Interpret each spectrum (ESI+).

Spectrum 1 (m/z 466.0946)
391.0959,9%
305.0682,5%
287.0712,6% <C11H15N2O5S+ (loss of C5H9NO4S)>
208.0650,13%
207.0603,100% <C10H11N2OS+>
190.0600,7%
189.0462,7%
174.0394,15%
137.0227,12% <C5H3N3O2+•>
130.0663,38% <C9H8N+>
Ion C16H24N3O9S2+, likely [M+NH4]+ of C16H20N2O9S2; structure open. Class: Organooxygen compounds. (p = 0.92). Retention time: 1.1 min.
Possible structures for C16H20N2O9S2 [M+NH4]+ (probability): 0.30 Indolylmethyl glucosinolate, O=S(=O)(O)ON=C(Cc1c[nH]c2ccccc12)SC1OC(CO)C(O)C(O)C1O | 0.05 O=S(=O)(O)ON=C(Cc1cc2ccccc2[nH]1)SC1OC(CO)C(O)C(O)C1O | 0.65 none of these

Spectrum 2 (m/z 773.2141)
773.2195,4% <C33H41O21+ (precursor)>
612.1677,3%
611.1672,5% <C27H31O16+ (loss of C6H10O5)>
450.1104,5%
449.1103,15% <C21H21O11+>
289.0624,3%
288.0596,14%
287.0560,100% <C15H11O6+>
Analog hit: Cyanidin-3-O-sambubioside-5-O-glucoside | OCC1OC(Oc2cc(O)cc3[o+]c(-c4ccc(O)c(O)c4)c(OC4OC(CO)C(O)C(O)C4OC4OCC(O)C(O)C4O)cc23)C(O)C(O)C1O | [M]+ | delta +30.0106 | +CH2O. That gives C33H41O21+. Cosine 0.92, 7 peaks. Retention time: 1.5 min.

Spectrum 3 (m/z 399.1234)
237.0711,13% <C11H13N2O2S+ (loss of C6H10O5)>
204.0485,14% <C11H10NOS+ (loss of C6H13NO6)>
203.0394,5% <C8H11O4S+ (loss of C9H12N2O3)>
186.0822,9%
161.0797,15%
160.0762,100% <C10H10NO+>
148.0759,3%
147.0684,12% <C9H9NO+•>
132.0831,3%
130.0672,5%
Ion C17H23N2O7S+, likely [M+H]+ of C17H22N2O7S; structure open. (p = 0.96). Retention time: 2.5 min.
Possible structures for C17H22N2O7S [M+H]+ (probability): 0.49 COc1cccc2[nH]cc(CC(=NO)SC3OC(CO)C(O)C(O)C3O)c12 | 0.51 none of these

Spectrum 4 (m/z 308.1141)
244.0994,14% <C14H14NO3+ (loss of CH2O2 + H2O)>
184.0781,9%
172.0776,6% <C11H10NO+ (loss of C4H8O5)>
170.0982,7% <C12H12N+ (loss of C3H6O6)>
160.0762,6% <C10H10NO+ (loss of C5H8O5)>
158.0618,7% <C10H8NO+ (loss of C5H10O5)>
137.0597,11% <C8H9O2+ (loss of C7H9NO4)>
131.0701,10%
130.0664,100% <C9H8N+ (loss of C6H10O6)>
118.0684,7%
Ion C15H18NO6+, likely [M+H]+ of C15H17NO6; structure open. (p = 0.96). Retention time: 2.9 min.

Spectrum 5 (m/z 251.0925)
251.0920,74% <C13H15O5+ (precursor)>
207.0659,58% <C11H11O4+ (loss of C2H4O)>
179.0713,15% <C10H11O3+ (loss of C3H4O2)>
175.0400,100% <C10H7O3+ (loss of C3H8O2)>
164.0470,14% <C9H8O3+•>
163.0389,9%
157.0411,10%
147.0450,69% <C9H7O2+ (loss of C4H8O3)>
119.0494,40% <C8H7O+ (loss of C5H8O4)>
91.0559,12%
Level 3: related to the [M+H]+ ion of Sinapic acid, COc1cc(C=CC(=O)O)cc(OC)c1O, with +C2H2 (+26.0157 Da). So [M+H]+ of C13H14O5. Probably C2H2 more (two carbons and a double bond); the site is not known. The scaffold is a hypothesis. Retention time: 3.1 min.

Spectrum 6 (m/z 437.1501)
308.0918,33% <C10H18N3O6S+ from *NC(CCC(=O)NC(CS)C(=O)NCC(=O)O)C(=O)O>
245.0596,6% <C9H13N2O4S+ (loss of C10H12N2O2)>
233.0590,26%
180.0522,5%
179.0498,67%
162.0231,50% <C5H8NO3S+ from *C(CS)C(=O)NCC(=O)O>
144.0110,10%
142.0332,8% <C6H8NOS+>
130.0661,100% <C9H8N+ indolylmethyl (quinolinium)>
76.0226,6% <C2H6NS+>
[M+H]+ of C19H24N4O6S; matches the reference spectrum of O=C(O)CNC(=O)C(CS)NC(=O)CCC(NCc1c[nH]c2ccccc12)C(=O)O. Retention time: 3.6 min.

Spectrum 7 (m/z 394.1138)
331.1045,4%
330.0974,14% <C14H18O9+•>
226.0896,11%
198.0929,8% <C13H12NO+ (loss of C5H8O8)>
172.0759,9% <C11H10NO+>
171.0329,5%
158.0600,7%
156.0839,5%
131.0687,8%
130.0658,100% <C9H8N+>
Ion C18H20NO9+, likely [M+H]+ of C18H19NO9; structure open. (p = 0.97). Retention time: 3.6 min.

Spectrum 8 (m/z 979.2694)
979.2703,14% <C44H51O25+ (precursor)>
819.2239,2%
818.2220,8%
817.2178,19%
450.1123,5%
449.1087,21% <C21H21O11+>
289.0616,2%
288.0596,16%
287.0561,100% <C15H11O6+>
Ion C44H51O25+, likely [M]+ of C44H51O25; structure open. Class: Flavonoids. (p = 0.95). Retention time: 3.7 min.

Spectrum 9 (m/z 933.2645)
933.2631,9% <C43H49O23+ (precursor)>
772.2189,6%
771.2151,12% <C37H39O18+ (loss of C6H10O5)>
464.1305,5%
463.1246,17% <C22H23O11+>
302.0755,14%
301.0713,100% <C16H13O6+>
287.0591,2%
271.0632,4% <C15H11O5+>
147.0456,2% <C9H7O2+>
Level 3: related to the [M]+ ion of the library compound, COc1cc(-c2[o+]c3cccc(OC4OC(CO)C(O)C(O)C4O)c3cc2OC2OC(COC3OC(C)C(OC(=O)C=Cc4ccc(O)cc4)C(O)C3O)C(O)C(O)C2O)cc(O)c1O, with +O (+15.9949 Da). That gives C43H49O23+. Most simply an extra oxygen (hydroxylated or oxidized form), position undetermined. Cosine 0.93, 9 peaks. Retention time: 3.8 min.

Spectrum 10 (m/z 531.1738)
351.1148,3%
225.0768,5% <C11H13O5+>
208.0691,12%
207.0661,100% <C11H11O4+>
176.0437,3%
175.0411,27% <C10H7O3+>
147.0475,5%
The ion is C23H31O14+. Class: Cinnamic acids and derivatives. (p = 1.00). Retention time: 4.2 min.

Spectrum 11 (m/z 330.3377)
330.3386,100% <C20H44NO2+ (precursor)>
312.3297,27% <C20H42NO+ (loss of H2O)>
106.0856,5%
88.0779,5%
The ion is C20H44NO2+. (p = 1.00). Retention time: 7.1 min.

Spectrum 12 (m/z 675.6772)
339.3470,21%
338.3430,100% <C22H44NO+>
322.3222,6%
321.3167,21% <C22H41O+>
303.3060,12% <C22H39+>
170.1543,3%
149.1343,5% <C11H17+>
135.1188,4%
128.1068,4%
97.1033,3%
The ion is C44H87N2O2+. Class: Fatty Acyls. (p = 1.00). Retention time: 9.7 min.

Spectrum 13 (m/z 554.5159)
551.6343,19%
537.5083,43%
536.5052,100% <C34H66NO3+ (loss of H2O)>
283.2830,16%
282.2796,62% <C18H36NO+>
272.2596,15% <C16H34NO2+>
264.2682,33%
135.1171,12% <C10H15+>
121.1030,11%
95.0856,11% <C7H11+>
Ion C34H68NO4+, likely [M+H]+ of C34H67NO4; structure open. Class: Sphingolipids. (p = 0.99). Retention time: 10.9 min.

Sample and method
Source given for the study: food metagenome
MS platform: maXis
Method: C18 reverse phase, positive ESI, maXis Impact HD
Material: food
Extract: ethanol-water
Data set: GFOP - Food - Plate1-26;28
